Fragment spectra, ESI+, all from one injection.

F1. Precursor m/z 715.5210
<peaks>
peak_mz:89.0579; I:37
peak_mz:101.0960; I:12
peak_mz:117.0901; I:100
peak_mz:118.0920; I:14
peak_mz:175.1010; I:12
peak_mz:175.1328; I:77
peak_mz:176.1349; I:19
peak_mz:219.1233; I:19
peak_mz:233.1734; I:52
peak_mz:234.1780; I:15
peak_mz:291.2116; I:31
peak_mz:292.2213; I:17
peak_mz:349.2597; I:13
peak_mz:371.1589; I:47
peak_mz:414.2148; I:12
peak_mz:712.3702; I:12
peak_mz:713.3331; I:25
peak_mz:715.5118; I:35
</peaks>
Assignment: Composition C36H75O13+; not identified further. Likely class: Organooxygen compounds. (p = 0.91). Eluted at 335 s.
Peak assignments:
101.0960 C6H13O+
117.0901 C6H13O2+
175.1328 C9H19O3+
219.1233 C10H19O5+
233.1734 C12H25O4+
291.2116 C22H27+
349.2597 C18H37O6+
715.5118 C36H75O13+ precursor
Possible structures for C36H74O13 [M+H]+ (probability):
OCCCOCCCOCCCOCCCOCCCOCCCOCCCOCCCOCCCOCCCOCCCOCCCO: 0.19
PPG (12), CC(O)COC(C)COC(C)COC(C)COC(C)COC(C)COC(C)COC(C)COC(C)COC(C)COC(C)COC(C)CO: 0.17
COCCOCCCOCCCOCCCOCCCOCCCOCCCOCCCOCCCOCCCOCCCOCCCO: 0.13
COCCCOCCCOCC(CCOCCCOCCCO)(CCOCCCOCCCOCCCO)COCCCOCCCOC: 0.03
none of these: 0.48

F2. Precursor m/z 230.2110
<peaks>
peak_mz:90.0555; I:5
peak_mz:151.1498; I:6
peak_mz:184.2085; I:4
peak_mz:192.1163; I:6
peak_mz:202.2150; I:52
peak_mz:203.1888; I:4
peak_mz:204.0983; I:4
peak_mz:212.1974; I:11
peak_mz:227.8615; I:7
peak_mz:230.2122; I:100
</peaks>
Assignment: Composition C13H28NO2+; not identified further. (p = 0.92). Eluted at 314 s.
Peak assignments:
90.0555 C3H8NO2+
202.2150 C12H28NO+ (CO lost)
230.2122 C13H28NO2+ precursor
Possible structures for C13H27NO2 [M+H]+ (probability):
8-(diethylamino)octyl formate, CCN(CC)CCCCCCCCOC=O: 0.11
none of these: 0.89

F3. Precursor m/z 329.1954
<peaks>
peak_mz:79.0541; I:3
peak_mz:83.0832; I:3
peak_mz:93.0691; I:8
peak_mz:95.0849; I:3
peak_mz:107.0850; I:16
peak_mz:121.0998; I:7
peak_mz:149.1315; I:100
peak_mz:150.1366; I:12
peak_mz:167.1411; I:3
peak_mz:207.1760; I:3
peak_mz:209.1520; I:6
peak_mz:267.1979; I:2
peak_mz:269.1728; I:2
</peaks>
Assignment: C17H29O6+; most likely C17H28O6 as [M+H]+. No structure assigned. (p = 0.90). Eluted at 319 s.
Peak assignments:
93.0691 C7H9+
107.0850 C8H11+
149.1315 C11H17+
209.1520 C13H21O2+

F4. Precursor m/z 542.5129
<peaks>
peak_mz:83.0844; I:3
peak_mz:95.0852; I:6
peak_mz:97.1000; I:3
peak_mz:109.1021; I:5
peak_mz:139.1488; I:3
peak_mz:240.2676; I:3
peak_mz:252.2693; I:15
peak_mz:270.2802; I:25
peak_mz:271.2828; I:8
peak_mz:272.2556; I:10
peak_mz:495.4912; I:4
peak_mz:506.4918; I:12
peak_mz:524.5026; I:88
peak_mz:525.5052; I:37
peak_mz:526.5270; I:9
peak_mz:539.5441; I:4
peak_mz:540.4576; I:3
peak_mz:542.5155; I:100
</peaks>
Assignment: C33H68NO4+; most likely C33H67NO4 as [M+H]+. No structure assigned. (p = 0.96). Eluted at 564 s.
Peak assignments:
95.0852 C7H11+
252.2693 C17H34N+
270.2802 C17H36NO+
506.4918 C33H64NO2+ (2 H2O lost)
524.5026 C33H66NO3+ (H2O lost)
542.5155 C33H68NO4+ precursor

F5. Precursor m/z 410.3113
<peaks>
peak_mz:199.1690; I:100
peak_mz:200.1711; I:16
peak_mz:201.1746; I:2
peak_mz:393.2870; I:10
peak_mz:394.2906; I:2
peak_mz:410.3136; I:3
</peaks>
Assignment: C20H44NO7+; most likely C20H40O7 as [M+NH4]+. No structure assigned. (p = 0.99). Eluted at 340 s.
Peak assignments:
199.1690 C12H23O2+
410.3136 C20H44NO7+ precursor
Possible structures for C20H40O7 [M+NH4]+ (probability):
CCCCCCCCCC(=O)OCCOCCOCCOCCOCCO: 0.41
none of these: 0.59

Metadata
Sample origin: Homo sapiens
Mass spectrometer: maXis
Study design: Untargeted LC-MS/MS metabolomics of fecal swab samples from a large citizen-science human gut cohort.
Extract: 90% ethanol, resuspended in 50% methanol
Clinical group: healthy
Material: feces
Study: AmericanGut3K dataset
Keywords: Fecal
